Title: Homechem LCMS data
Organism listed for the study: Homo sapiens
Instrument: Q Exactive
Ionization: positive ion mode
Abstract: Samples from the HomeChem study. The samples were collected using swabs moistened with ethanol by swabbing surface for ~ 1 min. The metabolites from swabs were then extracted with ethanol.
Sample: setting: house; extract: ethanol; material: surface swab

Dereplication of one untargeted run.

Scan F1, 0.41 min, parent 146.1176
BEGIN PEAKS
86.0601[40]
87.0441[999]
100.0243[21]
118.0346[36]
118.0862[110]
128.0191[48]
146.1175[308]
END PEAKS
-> Ion formula C7H16NO2+; adduct and structure open. Estimated probability 1.00.
Peak formulas, by exact mass: 146.1175 = C7H16NO2+ (precursor); 118.0862 = C5H12NO2+ loss of C2H4; 87.0441 = C4H7O2+ loss of C3H9N

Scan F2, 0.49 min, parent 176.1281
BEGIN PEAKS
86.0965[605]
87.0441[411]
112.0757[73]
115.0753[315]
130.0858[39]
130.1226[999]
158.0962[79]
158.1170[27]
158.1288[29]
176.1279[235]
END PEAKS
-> C8H18NO3+; most likely C8H17NO3 as [M+H]+. No structure assigned. Estimated probability 0.97.
Peak formulas, by exact mass: 176.1279 = C8H18NO3+ (precursor); 130.1226 = C7H16NO+ loss of CH2O2; 115.0753 = C6H11O2+ loss of C2H7NO; 112.0757 = C6H10NO+ loss of C2H8O2; 87.0441 = C4H7O2+ loss of C4H11NO; 86.0965 = C5H12N+ loss of C3H6O3
Structure candidates for C8H17NO3 [M+H]+, most likely first: 2-(2-hydroxyethylamino)-4-methylpentanoic acid, CC(C)CC(NCCO)C(=O)O, p=30%; CCC(C)C(NCCO)C(=O)O (in silico), p=7%; other, p=63%

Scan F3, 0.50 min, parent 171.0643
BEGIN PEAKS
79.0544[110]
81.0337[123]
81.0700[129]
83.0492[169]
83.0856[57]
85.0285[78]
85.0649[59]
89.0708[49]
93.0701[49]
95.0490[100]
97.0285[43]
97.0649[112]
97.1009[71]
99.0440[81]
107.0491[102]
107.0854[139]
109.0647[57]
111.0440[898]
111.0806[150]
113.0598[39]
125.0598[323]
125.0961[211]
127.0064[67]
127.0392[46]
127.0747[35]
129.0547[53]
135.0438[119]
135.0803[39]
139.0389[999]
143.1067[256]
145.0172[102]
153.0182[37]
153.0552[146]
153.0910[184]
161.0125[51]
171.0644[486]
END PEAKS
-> C8H11O4+; most likely C8H10O4 as [M+H]+. No structure assigned. Estimated probability 0.77.
Peak formulas, by exact mass: 171.0644 = C8H11O4+ (precursor); 153.0552 = C8H9O3+ loss of H2O; 139.0389 = C7H7O3+ loss of CH4O; 135.0438 = C8H7O2+ loss of 2 H2O; 129.0547 = C6H9O3+ loss of C2H2O; 127.0392 = C6H7O3+ loss of C2H4O; 125.0598 = C7H9O2+ loss of CH2O2; 111.0440 = C6H7O2+ loss of C2H4O2; 109.0647 = C7H9O+ loss of CH2O3; 107.0491 = C7H7O+ loss of CH2O2 + H2O; 99.0440 = C5H7O2+ loss of C3H4O2; 97.0649 = C6H9O+ loss of C2H2O3; 97.0285 = C5H5O2+ loss of C3H6O2; 95.0490 = C6H7O+ loss of C2H4O3; 93.0701 = C7H9+ loss of CH2O4; 85.0649 = C5H9O+ loss of C3H2O3; 85.0285 = C4H5O2+ loss of C4H6O2; 83.0856 = C6H11+ loss of C2O4; 83.0492 = C5H7O+ loss of C3H4O3; 81.0700 = C6H9+ loss of C2H2O4; 81.0337 = C5H5O+ loss of C3H6O3; 79.0544 = C6H7+ loss of C2H4O4

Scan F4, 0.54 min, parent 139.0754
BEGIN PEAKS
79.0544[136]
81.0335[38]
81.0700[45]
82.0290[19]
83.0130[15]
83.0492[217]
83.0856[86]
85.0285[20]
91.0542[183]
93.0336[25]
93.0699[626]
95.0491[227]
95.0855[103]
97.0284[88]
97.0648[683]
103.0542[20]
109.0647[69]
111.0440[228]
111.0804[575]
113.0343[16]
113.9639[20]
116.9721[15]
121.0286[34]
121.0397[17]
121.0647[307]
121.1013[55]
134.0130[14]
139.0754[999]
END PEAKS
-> Ion formula C8H11O2+; adduct and structure open. Estimated probability 1.00.
Peak formulas, by exact mass: 139.0754 = C8H11O2+ (precursor); 121.0647 = C8H9O+ loss of H2O; 111.0804 = C7H11O+ loss of CO; 111.0440 = C6H7O2+ loss of C2H4; 109.0647 = C7H9O+ loss of CH2O; 97.0648 = C6H9O+ loss of C2H2O; 97.0284 = C5H5O2+ loss of C3H6; 95.0855 = C7H11+ loss of CO2; 95.0491 = C6H7O+ loss of C2H4O; 93.0699 = C7H9+ loss of CH2O2; 91.0542 = C7H7+ loss of CH4O2; 83.0856 = C6H11+ loss of C2O2; 83.0492 = C5H7O+ loss of C3H4O; 81.0700 = C6H9+ loss of C2H2O2; 81.0335 = C5H5O+ loss of C3H6O; 79.0544 = C6H7+ loss of C2H4O2

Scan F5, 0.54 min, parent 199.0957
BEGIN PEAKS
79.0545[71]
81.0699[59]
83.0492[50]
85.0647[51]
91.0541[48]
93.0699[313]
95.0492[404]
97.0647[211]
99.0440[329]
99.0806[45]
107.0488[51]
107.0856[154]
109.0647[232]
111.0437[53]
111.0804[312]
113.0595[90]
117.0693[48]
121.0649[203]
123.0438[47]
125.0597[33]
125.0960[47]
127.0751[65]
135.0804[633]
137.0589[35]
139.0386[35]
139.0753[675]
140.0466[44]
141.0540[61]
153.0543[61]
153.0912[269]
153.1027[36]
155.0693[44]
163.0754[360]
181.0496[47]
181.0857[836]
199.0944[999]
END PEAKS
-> No annotation.

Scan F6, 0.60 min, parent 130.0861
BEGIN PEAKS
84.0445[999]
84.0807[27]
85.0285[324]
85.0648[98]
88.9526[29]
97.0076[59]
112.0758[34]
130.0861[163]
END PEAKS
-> Ion formula C6H12NO2+; adduct and structure open. Estimated probability 1.00.
Peak formulas, by exact mass: 130.0861 = C6H12NO2+ (precursor); 85.0648 = C5H9O+ loss of CH3NO; 85.0285 = C4H5O2+ loss of C2H7N; 84.0445 = C4H6NO+ loss of C2H6O

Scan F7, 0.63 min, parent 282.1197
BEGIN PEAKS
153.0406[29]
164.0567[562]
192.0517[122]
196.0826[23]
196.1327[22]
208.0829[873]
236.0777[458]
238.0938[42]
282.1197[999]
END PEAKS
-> C11H16N5O4+; most likely C11H15N5O4 as [M+H]+. No structure assigned. Estimated probability 0.95.
Peak formulas, by exact mass: 282.1197 = C11H16N5O4+ (precursor); 238.0938 = C9H12N5O3+ loss of C2H4O; 236.0777 = C9H10N5O3+ loss of C2H6O; 208.0829 = C8H10N5O2+ loss of C3H6O2; 192.0517 = C7H6N5O2+ loss of C4H10O2; 164.0567 = C6H6N5O+

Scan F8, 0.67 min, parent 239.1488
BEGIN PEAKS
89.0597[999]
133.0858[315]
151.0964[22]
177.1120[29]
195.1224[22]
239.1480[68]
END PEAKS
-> Ion formula C10H23O6+; adduct and structure open. Possibly formed in the source. Estimated probability 1.00.
Peak formulas, by exact mass: 239.1480 = C10H23O6+ (precursor); 133.0858 = C6H13O3+; 89.0597 = C4H9O2+

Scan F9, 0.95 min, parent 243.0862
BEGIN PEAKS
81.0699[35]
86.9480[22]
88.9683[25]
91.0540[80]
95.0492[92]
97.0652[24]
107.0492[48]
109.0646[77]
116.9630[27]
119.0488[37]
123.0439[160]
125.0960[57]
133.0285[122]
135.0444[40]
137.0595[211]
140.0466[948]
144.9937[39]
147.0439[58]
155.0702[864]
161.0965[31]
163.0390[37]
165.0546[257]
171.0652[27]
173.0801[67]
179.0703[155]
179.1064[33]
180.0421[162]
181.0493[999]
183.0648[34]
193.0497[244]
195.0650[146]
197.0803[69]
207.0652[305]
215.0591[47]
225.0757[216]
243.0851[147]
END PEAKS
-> C11H15O6+; most likely C11H14O6 as [M+H]+. No structure assigned. Estimated probability 1.00.
Peak formulas, by exact mass: 243.0851 = C11H15O6+ (precursor); 225.0757 = C11H13O5+ loss of H2O; 207.0652 = C11H11O4+ loss of 2 H2O; 197.0803 = C10H13O4+ loss of CH2O2; 195.0650 = C10H11O4+ loss of CH4O2; 193.0497 = C10H9O4+ loss of CH6O2; 181.0493 = C9H9O4+ loss of C2H6O2; 180.0421 = C9H8O4+•; 179.0703 = C10H11O3+ loss of CH2O2 + H2O; 173.0801 = C8H13O4+ loss of C3H2O2; 165.0546 = C9H9O3+ loss of C2H6O3; 155.0702 = C8H11O3+ loss of C3H4O3; 147.0439 = C9H7O2+ loss of C2H8O4; 140.0466 = C7H8O3+•; 137.0595 = C8H9O2+; 135.0444 = C8H7O2+; 133.0285 = C8H5O2+; 123.0439 = C7H7O2+; 109.0646 = C7H9O+; 107.0492 = C7H7O+; 95.0492 = C6H7O+; 91.0540 = C7H7+
Structure candidates for C11H14O6 [M+H]+, most likely first: 2,3-dihydroxy-1-(4-hydroxy-3,5-dimethoxyphenyl)propan-1-one, COc1cc(C(=O)C(O)CO)cc(OC)c1O, p=48%; methyl 2-hydroxy-2-(4-hydroxy-3,5-dimethoxyphenyl)acetate, COC(=O)C(O)c1cc(OC)c(O)c(OC)c1, p=4%; other, p=48%

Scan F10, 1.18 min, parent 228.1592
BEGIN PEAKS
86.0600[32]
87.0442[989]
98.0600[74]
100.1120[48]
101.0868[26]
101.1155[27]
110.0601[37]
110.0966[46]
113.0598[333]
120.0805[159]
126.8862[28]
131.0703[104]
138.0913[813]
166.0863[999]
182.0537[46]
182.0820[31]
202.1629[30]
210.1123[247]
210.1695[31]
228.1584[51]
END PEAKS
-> Ion formula C12H22NO3+; adduct and structure open. Estimated probability 0.94.
Peak formulas, by exact mass: 228.1584 = C12H22NO3+ (precursor); 166.0863 = C9H12NO2+ loss of C3H10O; 138.0913 = C8H12NO+ loss of C4H10O2; 131.0703 = C6H11O3+ loss of C6H11N; 120.0805 = C8H10N+; 113.0598 = C6H9O2+; 110.0966 = C7H12N+; 100.1120 = C6H14N+; 98.0600 = C5H8NO+; 87.0442 = C4H7O2+

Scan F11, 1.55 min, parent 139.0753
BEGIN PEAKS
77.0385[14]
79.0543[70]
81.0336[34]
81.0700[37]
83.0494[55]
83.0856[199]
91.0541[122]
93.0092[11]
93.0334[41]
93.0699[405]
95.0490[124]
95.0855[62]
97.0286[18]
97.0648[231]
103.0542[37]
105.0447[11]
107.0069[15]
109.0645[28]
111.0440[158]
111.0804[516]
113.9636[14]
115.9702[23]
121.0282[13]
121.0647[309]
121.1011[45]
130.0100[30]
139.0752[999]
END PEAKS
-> Ion formula C8H11O2+; adduct and structure open. Estimated probability 1.00.
Peak formulas, by exact mass: 139.0752 = C8H11O2+ (precursor); 121.0647 = C8H9O+ loss of H2O; 111.0804 = C7H11O+ loss of CO; 111.0440 = C6H7O2+ loss of C2H4; 109.0645 = C7H9O+ loss of CH2O; 103.0542 = C8H7+ loss of 2 H2O; 97.0648 = C6H9O+ loss of C2H2O; 95.0855 = C7H11+ loss of CO2; 95.0490 = C6H7O+ loss of C2H4O; 93.0699 = C7H9+ loss of CH2O2; 93.0334 = C6H5O+ loss of C2H6O; 91.0541 = C7H7+ loss of CH4O2; 83.0856 = C6H11+ loss of C2O2; 83.0494 = C5H7O+ loss of C3H4O; 81.0700 = C6H9+ loss of C2H2O2; 81.0336 = C5H5O+ loss of C3H6O; 79.0543 = C6H7+ loss of C2H4O2

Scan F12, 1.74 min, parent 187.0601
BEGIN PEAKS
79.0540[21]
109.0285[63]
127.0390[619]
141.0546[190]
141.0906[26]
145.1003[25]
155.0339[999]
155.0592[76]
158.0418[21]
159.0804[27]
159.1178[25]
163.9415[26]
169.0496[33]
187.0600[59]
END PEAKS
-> C8H11O5+; most likely C8H10O5 as [M+H]+. No structure assigned. Estimated probability 0.96.
Peak formulas, by exact mass: 187.0600 = C8H11O5+ (precursor); 155.0339 = C7H7O4+ loss of CH4O; 141.0546 = C7H9O3+ loss of CH2O2; 127.0390 = C6H7O3+ loss of C2H4O2; 109.0285 = C6H5O2+ loss of C2H6O3
Structure candidates for C8H10O5 [M+H]+, most likely first: 5,6-dimethoxybenzene-1,2,4-triol, COc1c(O)cc(O)c(O)c1OC, p=8%; 3,6-dimethoxybenzene-1,2,4-triol, COc1cc(O)c(OC)c(O)c1O (in silico), p=7%; 2,4-dimethoxybenzene-1,3,5-triol, COc1c(O)cc(O)c(OC)c1O, p=4%; 4R-Talactone B, COC(=O)CC1=C(O)C(=O)OC1C, p=4%; other, p=77%

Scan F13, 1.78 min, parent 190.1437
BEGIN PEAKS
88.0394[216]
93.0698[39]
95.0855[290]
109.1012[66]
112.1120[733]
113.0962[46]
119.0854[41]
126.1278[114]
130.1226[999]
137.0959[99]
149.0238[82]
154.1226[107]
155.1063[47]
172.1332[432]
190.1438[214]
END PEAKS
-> C9H20NO3+; most likely C9H19NO3 as [M+H]+. No structure assigned. Likely class: Carboxylic acids and derivatives. Estimated probability 0.99.
Peak formulas, by exact mass: 190.1438 = C9H20NO3+ (precursor); 172.1332 = C9H18NO2+ loss of H2O; 155.1063 = C9H15O2+ loss of H2O + NH3; 154.1226 = C9H16NO+ loss of 2 H2O; 137.0959 = C9H13O+ loss of 2 H2O + NH3; 130.1226 = C7H16NO+ loss of C2H4O2; 126.1278 = C8H16N+ loss of CH2O2 + H2O; 119.0854 = C9H11+ loss of H9NO3; 113.0962 = C7H13O+ loss of C2H7NO2; 112.1120 = C7H14N+ loss of C2H6O3; 109.1012 = C8H13+ loss of CH7NO3; 95.0855 = C7H11+ loss of C2H9NO3; 88.0394 = C3H6NO2+
Structure candidates for C9H19NO3 [M+H]+, most likely first: CCCCCC(O)C(N)CC(=O)O (in silico), p=19%; CCCCC(O)CC(N)CC(=O)O (in silico), p=3%; other, p=78%

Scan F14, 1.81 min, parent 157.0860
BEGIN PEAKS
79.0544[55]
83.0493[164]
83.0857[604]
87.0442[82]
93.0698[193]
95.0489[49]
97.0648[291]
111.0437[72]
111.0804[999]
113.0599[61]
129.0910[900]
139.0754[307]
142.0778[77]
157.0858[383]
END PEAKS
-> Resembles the [M+H-H2O]+ spectrum of 3,4-dihydroxyphenylglycol (OCC(O)c1ccc(O)c(O)c1, m/z 153.0546); the precursor differs by +H4. That gives C8H13O3+. The scaffold is a hypothesis.
Peak formulas, by exact mass: 157.0858 = C8H13O3+ (precursor); 139.0754 = C8H11O2+ loss of H2O; 129.0910 = C7H13O2+ loss of CO; 113.0599 = C6H9O2+ loss of C2H4O; 111.0804 = C7H11O+ loss of CH2O2; 111.0437 = C6H7O2+ loss of C2H6O; 97.0648 = C6H9O+ loss of C2H4O2; 95.0489 = C6H7O+ loss of C2H6O2; 93.0698 = C7H9+ loss of CH2O2 + H2O; 83.0857 = C6H11+ loss of C2H2O3; 83.0493 = C5H7O+ loss of C3H6O2; 79.0544 = C6H7+ loss of C2H6O3

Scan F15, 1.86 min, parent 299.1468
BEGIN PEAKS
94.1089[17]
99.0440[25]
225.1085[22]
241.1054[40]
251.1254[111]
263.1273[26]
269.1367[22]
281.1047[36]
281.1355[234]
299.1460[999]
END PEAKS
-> C13H24NaO6+; most likely C13H24O6 as [M+Na]+. No structure assigned. Estimated probability 0.95.
Peak formulas, by exact mass: 299.1460 = C13H24NaO6+ (precursor); 281.1355 = C13H22NaO5+ loss of H2O; 269.1367 = C12H22NaO5+ loss of CH2O; 251.1254 = C12H20NaO4+ loss of CH4O2; 241.1054 = C10H18NaO5+ loss of C3H6O; 99.0440 = C5H7O2+

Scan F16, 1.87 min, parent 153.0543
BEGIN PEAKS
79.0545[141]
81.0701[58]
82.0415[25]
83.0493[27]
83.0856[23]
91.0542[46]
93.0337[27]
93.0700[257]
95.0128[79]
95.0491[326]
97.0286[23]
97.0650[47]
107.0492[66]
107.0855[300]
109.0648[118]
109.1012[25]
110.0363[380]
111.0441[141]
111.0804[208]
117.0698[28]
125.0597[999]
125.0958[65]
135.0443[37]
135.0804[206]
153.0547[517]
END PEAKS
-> Ion formula C8H9O3+; adduct and structure open. Possibly formed in the source. Estimated probability 1.00.
Peak formulas, by exact mass: 153.0547 = C8H9O3+ (precursor); 125.0597 = C7H9O2+ loss of CO; 111.0441 = C6H7O2+ loss of C2H2O; 110.0363 = C6H6O2+•; 109.0648 = C7H9O+ loss of CO2; 107.0492 = C7H7O+ loss of CH2O2; 97.0650 = C6H9O+ loss of C2O2; 95.0491 = C6H7O+ loss of C2H2O2; 95.0128 = C5H3O2+ loss of C3H6O; 91.0542 = C7H7+ loss of CH2O3; 81.0701 = C6H9+ loss of C2O3; 79.0545 = C6H7+ loss of C2H2O3

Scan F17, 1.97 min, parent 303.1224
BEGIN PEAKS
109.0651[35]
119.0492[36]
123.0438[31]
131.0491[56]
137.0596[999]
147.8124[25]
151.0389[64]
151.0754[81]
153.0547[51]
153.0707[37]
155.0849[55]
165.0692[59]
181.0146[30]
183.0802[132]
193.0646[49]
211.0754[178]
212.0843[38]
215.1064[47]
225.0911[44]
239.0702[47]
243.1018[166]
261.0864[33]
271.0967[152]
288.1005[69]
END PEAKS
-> Ion formula C17H19O5+; adduct and structure open. Estimated probability 1.00.
Peak formulas, by exact mass: 271.0967 = C16H15O4+ loss of CH4O; 243.1018 = C15H15O3+ loss of C2H4O2; 239.0702 = C15H11O3+ loss of C2H8O2; 225.0911 = C15H13O2+ loss of C2H6O3; 215.1064 = C14H15O2+ loss of C3H4O3; 211.0754 = C14H11O2+ loss of C3H8O3; 193.0646 = C14H9O+; 183.0802 = C13H11O+; 165.0692 = C13H9+; 155.0849 = C12H11+; 153.0547 = C8H9O3+; 151.0754 = C9H11O2+; 151.0389 = C8H7O3+; 137.0596 = C8H9O2+; 131.0491 = C9H7O+

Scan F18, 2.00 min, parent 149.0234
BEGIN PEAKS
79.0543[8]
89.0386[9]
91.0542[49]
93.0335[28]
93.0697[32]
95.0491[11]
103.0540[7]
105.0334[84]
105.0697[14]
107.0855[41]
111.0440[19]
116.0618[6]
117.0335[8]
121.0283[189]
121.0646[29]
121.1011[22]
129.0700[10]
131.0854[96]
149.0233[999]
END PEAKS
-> Ion formula C8H5O3+; adduct and structure open. Possibly formed in the source. Estimated probability 1.00.
Peak formulas, by exact mass: 149.0233 = C8H5O3+ (precursor); 121.0283 = C7H5O2+ loss of CO; 105.0334 = C7H5O+ loss of CO2; 93.0335 = C6H5O+ loss of C2O2
